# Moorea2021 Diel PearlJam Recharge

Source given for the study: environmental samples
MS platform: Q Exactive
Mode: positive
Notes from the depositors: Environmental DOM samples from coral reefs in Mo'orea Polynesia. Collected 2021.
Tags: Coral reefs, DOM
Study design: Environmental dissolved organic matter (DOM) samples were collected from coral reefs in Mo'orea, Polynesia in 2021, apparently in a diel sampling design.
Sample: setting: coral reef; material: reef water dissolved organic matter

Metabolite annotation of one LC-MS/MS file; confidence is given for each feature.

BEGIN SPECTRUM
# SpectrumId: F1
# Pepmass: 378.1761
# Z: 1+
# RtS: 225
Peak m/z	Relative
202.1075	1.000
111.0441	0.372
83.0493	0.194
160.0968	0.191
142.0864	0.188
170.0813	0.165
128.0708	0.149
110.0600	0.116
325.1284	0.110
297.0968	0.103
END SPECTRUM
Ion formula probably C16H28NO9+.
Annotated peaks: 83.0493 C5H7O+ | 110.0600 C6H8NO+ | 111.0441 C6H7O2+ | 128.0708 C6H10NO2+ | 142.0864 C7H12NO2+ | 160.0968 C7H14NO3+ | 170.0813 C8H12NO3+ | 202.1075 C9H16NO4+ | 297.0968 C14H17O7+ | 325.1284 C16H21O7+

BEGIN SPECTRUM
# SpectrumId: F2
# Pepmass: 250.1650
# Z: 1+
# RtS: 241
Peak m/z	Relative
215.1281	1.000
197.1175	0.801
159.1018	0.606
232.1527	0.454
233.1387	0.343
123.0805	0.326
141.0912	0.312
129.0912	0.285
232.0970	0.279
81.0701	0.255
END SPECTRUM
Ion formula C11H24NO5+; adduct and structure open.
Annotated peaks: 81.0701 C6H9+ | 123.0805 C8H11O+ | 129.0912 C7H13O2+ | 141.0912 C8H13O2+ | 159.1018 C8H15O3+ | 197.1175 C11H17O3+ | 215.1281 C11H19O4+ | 233.1387 C11H21O5+

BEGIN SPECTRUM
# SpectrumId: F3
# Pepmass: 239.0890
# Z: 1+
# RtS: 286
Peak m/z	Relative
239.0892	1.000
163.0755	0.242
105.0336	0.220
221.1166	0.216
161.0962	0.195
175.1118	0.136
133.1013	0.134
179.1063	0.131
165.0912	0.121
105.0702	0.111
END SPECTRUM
Ion formula C10H16NaO5+; adduct and structure open. This ion alone may not settle the call.
Annotated peaks: 105.0336 C7H5O+ | 105.0702 C8H9+ | 163.0755 C10H11O2+ | 165.0912 C10H13O2+ | 239.0892 precursor

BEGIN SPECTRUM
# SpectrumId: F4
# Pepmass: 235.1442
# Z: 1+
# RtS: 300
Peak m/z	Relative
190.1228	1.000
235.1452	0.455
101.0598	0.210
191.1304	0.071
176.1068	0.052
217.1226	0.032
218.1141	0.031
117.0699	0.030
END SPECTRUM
Ion C13H19N2O2+, likely [M+H]+ of C13H18N2O2; structure open.
Annotated peaks: 101.0598 C5H9O2+ | 176.1068 C11H14NO+ | 190.1228 C12H16NO+ | 235.1452 precursor

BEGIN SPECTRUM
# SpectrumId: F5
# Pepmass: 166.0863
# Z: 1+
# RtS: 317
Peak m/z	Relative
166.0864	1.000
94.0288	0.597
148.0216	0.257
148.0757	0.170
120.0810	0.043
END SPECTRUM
Ion formula C9H12NO2+; adduct and structure open.
Ranked candidates for C9H11NO2 [M+H]+: 3-propan-2-yl-3H-pyrrolo[1,2-c][1,3]oxazol-1-one, CC(C)C1OC(=O)c2cccn21, p=0.10 | none of these, p=0.90
Annotated peaks: 94.0288 C5H4NO+ | 120.0810 C8H10N+ | 148.0757 C9H10NO+ | 166.0864 precursor

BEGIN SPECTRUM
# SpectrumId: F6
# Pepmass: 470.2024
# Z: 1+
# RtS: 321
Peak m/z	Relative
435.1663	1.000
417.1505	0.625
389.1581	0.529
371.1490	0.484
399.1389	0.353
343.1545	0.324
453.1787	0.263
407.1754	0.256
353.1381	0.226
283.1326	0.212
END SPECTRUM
Ion C22H32NO10+, likely [M+NH4]+ of C22H28O10; structure open.
Annotated peaks: 343.1545 C20H23O5+ | 353.1381 C21H21O5+ | 371.1490 C21H23O6+ | 435.1663 C22H27O9+

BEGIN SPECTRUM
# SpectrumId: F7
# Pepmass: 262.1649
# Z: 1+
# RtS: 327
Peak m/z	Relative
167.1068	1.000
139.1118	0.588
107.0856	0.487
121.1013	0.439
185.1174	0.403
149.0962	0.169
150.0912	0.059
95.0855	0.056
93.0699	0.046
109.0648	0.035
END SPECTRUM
Ion C12H24NO5+, likely [M+NH4]+ of C12H20O5; structure open.
Annotated peaks: 93.0699 C7H9+ | 95.0855 C7H11+ | 107.0856 C8H11+ | 121.1013 C9H13+ | 139.1118 C9H15O+ | 149.0962 C10H13O+ | 150.0912 C9H12NO+ | 167.1068 C10H15O2+ | 185.1174 C10H17O3+

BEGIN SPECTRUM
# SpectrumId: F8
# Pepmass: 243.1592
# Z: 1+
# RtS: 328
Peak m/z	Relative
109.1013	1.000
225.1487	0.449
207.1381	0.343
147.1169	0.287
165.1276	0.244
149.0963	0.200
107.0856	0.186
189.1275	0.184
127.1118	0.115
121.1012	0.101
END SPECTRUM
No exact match. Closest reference: 12-hydroxyjasmonic acid, O=C(O)CC1CCC(=O)C1CC=CCCO ([M+H]+ 227.1278), shifted by +16.0313 (+CH4). Ion C13H23O4+, neutral C13H22O4. The link is tentative.
Annotated peaks: 107.0856 C8H11+ | 109.1013 C8H13+ | 121.1012 C9H13+ | 147.1169 C11H15+ | 149.0963 C10H13O+ | 165.1276 C11H17O+ | 189.1275 C13H17O+ | 207.1381 C13H19O2+ | 225.1487 C13H21O3+

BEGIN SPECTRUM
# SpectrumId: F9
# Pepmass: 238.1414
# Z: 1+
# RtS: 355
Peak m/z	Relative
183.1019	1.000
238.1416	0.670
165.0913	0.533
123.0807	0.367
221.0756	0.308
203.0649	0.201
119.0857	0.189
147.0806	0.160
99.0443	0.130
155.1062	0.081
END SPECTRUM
Ion formula C11H21NNaO3+; adduct and structure open. This ion alone may not settle the call.
Annotated peaks: 99.0443 C5H7O2+ | 119.0857 C9H11+ | 123.0807 C8H11O+ | 147.0806 C10H11O+ | 155.1062 C9H15O2+ | 165.0913 C10H13O2+ | 183.1019 C10H15O3+ | 238.1416 precursor

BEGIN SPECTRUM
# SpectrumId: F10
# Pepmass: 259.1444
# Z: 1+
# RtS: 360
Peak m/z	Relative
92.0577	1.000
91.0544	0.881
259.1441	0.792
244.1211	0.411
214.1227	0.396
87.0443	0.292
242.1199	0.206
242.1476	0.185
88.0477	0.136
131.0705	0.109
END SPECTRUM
Ion formula C15H19N2O2+; adduct and structure open.
Annotated peaks: 87.0443 C4H7O2+ | 91.0544 C7H7+ | 214.1227 C14H16NO+ | 244.1211 C14H16N2O2+• | 259.1441 precursor

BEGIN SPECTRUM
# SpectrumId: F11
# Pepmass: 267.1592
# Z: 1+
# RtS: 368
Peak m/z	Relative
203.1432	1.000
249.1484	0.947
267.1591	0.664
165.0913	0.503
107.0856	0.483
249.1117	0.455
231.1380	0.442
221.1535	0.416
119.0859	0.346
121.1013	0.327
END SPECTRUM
Level 3: related to the [M+H]+ ion of parthenolide, C=C1C(=O)OC2C1CCC(C)=CCCC1(C)OC21, with +H2O (+18.0106 Da). Ion formula C15H23O4+. The scaffold is a hypothesis.
Annotated peaks: 107.0856 C8H11+ | 119.0859 C9H11+ | 121.1013 C9H13+ | 165.0913 C10H13O2+ | 203.1432 C14H19O+ | 221.1535 C14H21O2+ | 231.1380 C15H19O2+ | 249.1484 C15H21O3+ | 267.1591 precursor

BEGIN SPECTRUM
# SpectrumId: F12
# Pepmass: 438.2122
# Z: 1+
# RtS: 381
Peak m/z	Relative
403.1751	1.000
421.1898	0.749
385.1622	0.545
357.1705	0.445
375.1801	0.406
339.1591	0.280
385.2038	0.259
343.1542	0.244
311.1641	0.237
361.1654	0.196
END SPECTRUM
Ion C22H32NO8+, likely [M+NH4]+ of C22H28O8; structure open.
Annotated peaks: 311.1641 C20H23O3+ | 339.1591 C21H23O4+ | 343.1542 C20H23O5+ | 357.1705 C21H25O5+ | 361.1654 C20H25O6+ | 375.1801 C21H27O6+ | 403.1751 C22H27O7+

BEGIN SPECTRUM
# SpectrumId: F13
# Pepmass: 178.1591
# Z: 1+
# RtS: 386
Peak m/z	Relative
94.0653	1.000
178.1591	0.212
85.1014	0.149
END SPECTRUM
Ion C12H20N+, likely [M+H]+ of C12H19N; structure open.
Annotated peaks: 85.1014 C6H13+ | 94.0653 C6H8N+ | 178.1591 precursor

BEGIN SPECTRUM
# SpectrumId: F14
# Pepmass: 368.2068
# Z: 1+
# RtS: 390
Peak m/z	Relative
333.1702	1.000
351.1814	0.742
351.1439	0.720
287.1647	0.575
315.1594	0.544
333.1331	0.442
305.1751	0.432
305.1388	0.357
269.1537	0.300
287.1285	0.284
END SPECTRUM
Ion C19H30NO6+, likely [M+NH4]+ of C19H26O6; structure open.
Annotated peaks: 269.1537 C18H21O2+ | 287.1285 C17H19O4+ | 287.1647 C18H23O3+ | 305.1388 C17H21O5+ | 305.1751 C18H25O4+ | 315.1594 C19H23O4+ | 333.1702 C19H25O5+ | 351.1814 C19H27O6+

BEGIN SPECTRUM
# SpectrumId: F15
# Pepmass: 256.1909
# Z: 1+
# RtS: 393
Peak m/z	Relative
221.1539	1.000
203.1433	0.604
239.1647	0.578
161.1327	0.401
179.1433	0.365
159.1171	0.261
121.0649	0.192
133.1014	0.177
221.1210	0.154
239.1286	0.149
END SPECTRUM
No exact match. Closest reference: Oxandrolone, CC12COC(=O)CC1CCC1C2CCC2(C)C1CCC2(C)O ([M+NH4]+ 324.2533), shifted by -68.0626 (-C5H8). Likely C14H22O3, observed as [M+NH4]+. The scaffold is a hypothesis.
Annotated peaks: 133.1014 C10H13+ | 159.1171 C12H15+ | 161.1327 C12H17+ | 203.1433 C14H19O+ | 221.1539 C14H21O2+ | 239.1647 C14H23O3+

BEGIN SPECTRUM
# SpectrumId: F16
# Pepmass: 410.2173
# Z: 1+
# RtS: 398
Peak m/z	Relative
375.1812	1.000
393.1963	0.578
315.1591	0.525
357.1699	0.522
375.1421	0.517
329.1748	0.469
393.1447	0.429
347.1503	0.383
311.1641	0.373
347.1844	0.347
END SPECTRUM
Ion C21H32NO7+, likely [M+NH4]+ of C21H28O7; structure open.
Annotated peaks: 311.1641 C20H23O3+ | 315.1591 C19H23O4+ | 329.1748 C20H25O4+ | 347.1503 C19H23O6+ | 357.1699 C21H25O5+ | 375.1812 C21H27O6+

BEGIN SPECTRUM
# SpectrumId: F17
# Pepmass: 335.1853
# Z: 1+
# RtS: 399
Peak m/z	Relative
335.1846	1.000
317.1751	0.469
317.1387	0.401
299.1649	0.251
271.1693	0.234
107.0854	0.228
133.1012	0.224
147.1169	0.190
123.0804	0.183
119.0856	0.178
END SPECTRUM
Ion formula C19H27O5+; adduct and structure open.
Annotated peaks: 107.0854 C8H11+ | 119.0856 C9H11+ | 123.0804 C8H11O+ | 133.1012 C10H13+ | 147.1169 C11H15+ | 271.1693 C18H23O2+ | 299.1649 C19H23O3+ | 317.1751 C19H25O4+ | 335.1846 precursor

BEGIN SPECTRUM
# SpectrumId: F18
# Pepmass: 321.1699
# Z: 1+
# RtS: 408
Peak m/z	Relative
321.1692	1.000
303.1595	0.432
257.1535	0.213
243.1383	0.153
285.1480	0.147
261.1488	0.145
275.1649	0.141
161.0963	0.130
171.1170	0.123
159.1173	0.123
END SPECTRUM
Ion C18H25O5+, likely [M+H]+ of C18H24O5; structure open.
Annotated peaks: 159.1173 C12H15+ | 161.0963 C11H13O+ | 171.1170 C13H15+ | 243.1383 C16H19O2+ | 257.1535 C17H21O2+ | 261.1488 C16H21O3+ | 275.1649 C17H23O3+ | 285.1480 C18H21O3+ | 303.1595 C18H23O4+ | 321.1692 precursor

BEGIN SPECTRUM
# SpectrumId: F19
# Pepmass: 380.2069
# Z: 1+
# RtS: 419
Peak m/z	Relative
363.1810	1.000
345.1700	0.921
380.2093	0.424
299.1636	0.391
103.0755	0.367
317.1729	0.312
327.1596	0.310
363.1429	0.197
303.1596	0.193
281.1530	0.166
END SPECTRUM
Ion C20H30NO6+, likely [M+NH4]+ of C20H26O6; structure open.
Annotated peaks: 103.0755 C5H11O2+ | 281.1530 C19H21O2+ | 299.1636 C19H23O3+ | 303.1596 C18H23O4+ | 327.1596 C20H23O4+ | 345.1700 C20H25O5+ | 363.1810 C20H27O6+ | 380.2093 precursor

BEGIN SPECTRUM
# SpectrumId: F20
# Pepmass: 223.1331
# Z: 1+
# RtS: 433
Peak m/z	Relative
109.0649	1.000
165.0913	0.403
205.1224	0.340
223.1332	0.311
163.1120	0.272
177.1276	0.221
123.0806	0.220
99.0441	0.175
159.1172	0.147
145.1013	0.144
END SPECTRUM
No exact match. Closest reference: Dihydroartemisinin, CC1CCC2C(C)C(O)OC3OC4(C)CCC1C32OO4 ([M+H-2H2O]+ 249.1485), shifted by -26.0157 (-C2H2). Ion formula C13H19O3+. The formula is firmer than the structure.
Annotated peaks: 99.0441 C5H7O2+ | 109.0649 C7H9O+ | 123.0806 C8H11O+ | 145.1013 C11H13+ | 159.1172 C12H15+ | 163.1120 C11H15O+ | 165.0913 C10H13O2+ | 177.1276 C12H17O+ | 205.1224 C13H17O2+ | 223.1332 precursor

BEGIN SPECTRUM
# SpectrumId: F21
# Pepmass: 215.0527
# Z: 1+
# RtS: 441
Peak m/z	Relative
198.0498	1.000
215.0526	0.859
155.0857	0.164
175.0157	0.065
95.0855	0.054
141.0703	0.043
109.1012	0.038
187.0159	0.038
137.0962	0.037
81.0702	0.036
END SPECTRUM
Ion formula probably C13H11OS+.
Ranked candidates for C13H10OS [M+H]+: 9H-thioxanthene 10-oxide, O=S1c2ccccc2Cc2ccccc21, p=0.22 | 1-methyldibenzothiophene 5-oxide, Cc1cccc2c1-c1ccccc1S2=O, p=0.04 | none of these, p=0.74
Annotated peaks: 141.0703 C11H9+ | 155.0857 C12H11+ | 198.0498 C13H10S+• | 215.0526 precursor

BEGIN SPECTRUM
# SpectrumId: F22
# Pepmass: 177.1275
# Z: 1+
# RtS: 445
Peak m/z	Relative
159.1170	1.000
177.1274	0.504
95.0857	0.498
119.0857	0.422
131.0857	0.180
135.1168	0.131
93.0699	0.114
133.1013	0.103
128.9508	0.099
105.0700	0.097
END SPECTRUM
Ion formula C12H17O+; adduct and structure open.
Annotated peaks: 93.0699 C7H9+ | 95.0857 C7H11+ | 105.0700 C8H9+ | 119.0857 C9H11+ | 131.0857 C10H11+ | 133.1013 C10H13+ | 135.1168 C10H15+ | 159.1170 C12H15+ | 177.1274 precursor

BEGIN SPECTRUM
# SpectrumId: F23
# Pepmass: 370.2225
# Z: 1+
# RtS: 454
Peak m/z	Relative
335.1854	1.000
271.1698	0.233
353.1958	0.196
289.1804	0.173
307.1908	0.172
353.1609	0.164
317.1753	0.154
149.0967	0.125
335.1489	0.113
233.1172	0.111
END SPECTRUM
Ion C19H32NO6+, likely [M+NH4]+ of C19H28O6; structure open.
Annotated peaks: 149.0967 C10H13O+ | 271.1698 C18H23O2+ | 289.1804 C18H25O3+ | 307.1908 C18H27O4+ | 317.1753 C19H25O4+ | 335.1854 C19H27O5+ | 353.1958 C19H29O6+

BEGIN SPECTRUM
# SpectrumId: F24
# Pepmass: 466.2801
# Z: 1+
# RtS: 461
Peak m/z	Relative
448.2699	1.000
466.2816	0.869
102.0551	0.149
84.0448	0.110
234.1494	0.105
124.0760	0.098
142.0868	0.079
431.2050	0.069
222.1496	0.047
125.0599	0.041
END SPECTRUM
Ion formula C25H40NO7+; adduct and structure open.
Annotated peaks: 84.0448 C4H6NO+ | 102.0551 C4H8NO2+ | 124.0760 C7H10NO+ | 125.0599 C7H9O2+ | 142.0868 C7H12NO2+ | 222.1496 C13H20NO2+ | 234.1494 C14H20NO2+ | 448.2699 C25H38NO6+ | 466.2816 precursor

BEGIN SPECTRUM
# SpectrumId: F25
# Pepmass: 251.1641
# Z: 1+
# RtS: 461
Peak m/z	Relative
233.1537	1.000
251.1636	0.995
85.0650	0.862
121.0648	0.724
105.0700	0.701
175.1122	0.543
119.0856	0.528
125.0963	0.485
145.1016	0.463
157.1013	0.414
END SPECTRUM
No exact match. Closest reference: Rupestonic acid, C=C(C(=O)O)C1CCC(C)C2CC(=O)C(C)=C2C1 ([M+H]+ 249.1485), shifted by +2.0157 (+H2). Formula C15H22O3, [M+H]+. Treat the relationship as a lead only.
Annotated peaks: 85.0650 C5H9O+ | 105.0700 C8H9+ | 119.0856 C9H11+ | 121.0648 C8H9O+ | 125.0963 C8H13O+ | 145.1016 C11H13+ | 157.1013 C12H13+ | 175.1122 C12H15O+ | 233.1537 C15H21O2+ | 251.1636 precursor

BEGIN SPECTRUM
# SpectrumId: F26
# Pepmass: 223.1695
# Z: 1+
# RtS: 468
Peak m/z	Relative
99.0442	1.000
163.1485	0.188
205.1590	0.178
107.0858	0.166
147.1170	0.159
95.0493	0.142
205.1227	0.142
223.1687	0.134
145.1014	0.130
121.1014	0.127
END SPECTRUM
Ion C14H23O2+, likely [M+H]+ of C14H22O2; structure open.
Annotated peaks: 95.0493 C6H7O+ | 99.0442 C5H7O2+ | 107.0858 C8H11+ | 121.1014 C9H13+ | 145.1014 C11H13+ | 147.1170 C11H15+ | 163.1485 C12H19+ | 205.1590 C14H21O+ | 223.1687 precursor

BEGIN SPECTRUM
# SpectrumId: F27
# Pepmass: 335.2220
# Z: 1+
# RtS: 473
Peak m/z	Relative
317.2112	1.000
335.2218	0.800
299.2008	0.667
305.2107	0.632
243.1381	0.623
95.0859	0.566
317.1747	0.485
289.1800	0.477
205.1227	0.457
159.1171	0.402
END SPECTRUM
Ion formula C20H31O4+; adduct and structure open.
Annotated peaks: 95.0859 C7H11+ | 159.1171 C12H15+ | 205.1227 C13H17O2+ | 289.1800 C18H25O3+ | 299.2008 C20H27O2+ | 305.2107 C19H29O3+ | 317.2112 C20H29O3+ | 335.2218 precursor

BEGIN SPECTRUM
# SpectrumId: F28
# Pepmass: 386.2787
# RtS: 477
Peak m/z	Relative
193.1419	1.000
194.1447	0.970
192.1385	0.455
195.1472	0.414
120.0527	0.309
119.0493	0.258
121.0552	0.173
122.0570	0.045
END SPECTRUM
No annotation.

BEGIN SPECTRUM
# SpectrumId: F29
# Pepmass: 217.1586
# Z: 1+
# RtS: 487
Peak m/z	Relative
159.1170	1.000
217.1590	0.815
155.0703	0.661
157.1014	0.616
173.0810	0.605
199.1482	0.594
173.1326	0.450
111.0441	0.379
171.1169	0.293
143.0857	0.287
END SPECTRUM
Ion formula C15H21O+; adduct and structure open.
Annotated peaks: 143.0857 C11H11+ | 157.1014 C12H13+ | 159.1170 C12H15+ | 171.1169 C13H15+ | 173.1326 C13H17+ | 199.1482 C15H19+ | 217.1590 precursor

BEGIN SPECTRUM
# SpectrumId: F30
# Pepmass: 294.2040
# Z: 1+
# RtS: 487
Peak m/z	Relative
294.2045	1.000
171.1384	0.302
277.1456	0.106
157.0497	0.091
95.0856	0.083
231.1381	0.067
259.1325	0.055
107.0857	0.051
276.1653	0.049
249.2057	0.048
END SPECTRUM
Ion formula C15H29NNaO3+; adduct and structure open. This ion alone may not settle the call.
Annotated peaks: 95.0856 C7H11+ | 107.0857 C8H11+ | 171.1384 C10H19O2+ | 294.2045 precursor

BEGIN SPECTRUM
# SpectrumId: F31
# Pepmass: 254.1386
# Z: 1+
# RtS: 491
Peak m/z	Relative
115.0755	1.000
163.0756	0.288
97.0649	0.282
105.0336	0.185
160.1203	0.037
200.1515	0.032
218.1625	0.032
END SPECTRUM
Ion C13H20NO4+, likely [M+NH4]+ of C13H16O4; structure open.
Annotated peaks: 97.0649 C6H9O+ | 105.0336 C7H5O+ | 115.0755 C6H11O2+ | 163.0756 C10H11O2+

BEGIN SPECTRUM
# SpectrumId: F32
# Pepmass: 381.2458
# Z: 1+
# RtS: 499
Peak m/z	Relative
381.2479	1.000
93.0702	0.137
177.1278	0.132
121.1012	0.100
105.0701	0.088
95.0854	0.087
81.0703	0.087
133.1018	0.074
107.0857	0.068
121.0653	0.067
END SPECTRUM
Level 4: C22H37O3S+.
Annotated peaks: 81.0703 C6H9+ | 93.0702 C7H9+ | 95.0854 C7H11+ | 105.0701 C8H9+ | 107.0857 C8H11+ | 121.0653 C8H9O+ | 121.1012 C9H13+ | 133.1018 C10H13+ | 177.1278 C12H17O+ | 381.2479 precursor

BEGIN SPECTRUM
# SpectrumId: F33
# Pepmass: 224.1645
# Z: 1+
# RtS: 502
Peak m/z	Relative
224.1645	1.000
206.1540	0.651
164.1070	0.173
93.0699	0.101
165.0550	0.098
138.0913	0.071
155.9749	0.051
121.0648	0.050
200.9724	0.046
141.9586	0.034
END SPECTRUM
Ion C13H22NO2+, likely [M+H]+ of C13H21NO2; structure open.
Annotated peaks: 93.0699 C7H9+ | 121.0648 C8H9O+ | 138.0913 C8H12NO+ | 164.1070 C10H14NO+ | 206.1540 C13H20NO+ | 224.1645 precursor

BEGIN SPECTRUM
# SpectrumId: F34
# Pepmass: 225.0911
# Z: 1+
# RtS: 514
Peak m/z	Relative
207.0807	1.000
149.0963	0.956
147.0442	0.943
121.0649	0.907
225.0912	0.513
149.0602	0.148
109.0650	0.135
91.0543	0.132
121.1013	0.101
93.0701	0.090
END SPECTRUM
Ion formula C15H13O2+; adduct and structure open.
Annotated peaks: 91.0543 C7H7+ | 93.0701 C7H9+ | 109.0650 C7H9O+ | 121.0649 C8H9O+ | 147.0442 C9H7O2+ | 149.0602 C9H9O2+ | 207.0807 C15H11O+ | 225.0912 precursor

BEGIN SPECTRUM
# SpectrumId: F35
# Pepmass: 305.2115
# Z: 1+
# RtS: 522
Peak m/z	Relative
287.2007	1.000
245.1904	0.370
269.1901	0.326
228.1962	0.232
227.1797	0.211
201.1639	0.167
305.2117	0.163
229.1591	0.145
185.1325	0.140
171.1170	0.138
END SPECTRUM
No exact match. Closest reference: androstanedione, CC12CCC3C(CCC4CC(=O)CCC43C)C1CCC2=O ([M+H]+ 289.2162), shifted by +15.9949 (+O). So [M+H]+ of C19H28O3. The scaffold is a hypothesis.
Annotated peaks: 171.1170 C13H15+ | 185.1325 C14H17+ | 201.1639 C15H21+ | 227.1797 C17H23+ | 229.1591 C16H21O+ | 245.1904 C17H25O+ | 269.1901 C19H25O+ | 287.2007 C19H27O2+ | 305.2117 precursor

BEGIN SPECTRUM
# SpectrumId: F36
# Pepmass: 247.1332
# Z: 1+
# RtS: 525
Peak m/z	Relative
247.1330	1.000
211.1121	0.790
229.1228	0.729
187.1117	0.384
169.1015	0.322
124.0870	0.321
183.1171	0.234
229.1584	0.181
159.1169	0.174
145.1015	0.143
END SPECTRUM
Ion formula C15H19O3+; adduct and structure open.
Annotated peaks: 145.1015 C11H13+ | 159.1169 C12H15+ | 169.1015 C13H13+ | 183.1171 C14H15+ | 187.1117 C13H15O+ | 211.1121 C15H15O+ | 229.1228 C15H17O2+ | 247.1330 precursor

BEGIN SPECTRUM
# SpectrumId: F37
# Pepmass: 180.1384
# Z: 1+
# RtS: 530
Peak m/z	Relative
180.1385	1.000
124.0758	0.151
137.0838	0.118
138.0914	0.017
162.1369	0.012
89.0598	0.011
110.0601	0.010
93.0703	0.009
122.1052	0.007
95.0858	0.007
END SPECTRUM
Ion formula C11H18NO+; adduct and structure open.
Annotated peaks: 93.0703 C7H9+ | 95.0858 C7H11+ | 110.0601 C6H8NO+ | 124.0758 C7H10NO+ | 137.0838 C8H11NO+• | 138.0914 C8H12NO+ | 180.1385 precursor

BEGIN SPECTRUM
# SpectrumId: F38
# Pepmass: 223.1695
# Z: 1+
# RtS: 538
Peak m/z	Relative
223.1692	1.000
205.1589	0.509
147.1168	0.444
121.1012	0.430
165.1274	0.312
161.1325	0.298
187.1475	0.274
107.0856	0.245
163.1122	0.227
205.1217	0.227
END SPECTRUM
Ion formula C14H23O2+; adduct and structure open.
Annotated peaks: 107.0856 C8H11+ | 121.1012 C9H13+ | 147.1168 C11H15+ | 161.1325 C12H17+ | 163.1122 C11H15O+ | 165.1274 C11H17O+ | 187.1475 C14H19+ | 205.1589 C14H21O+ | 223.1692 precursor
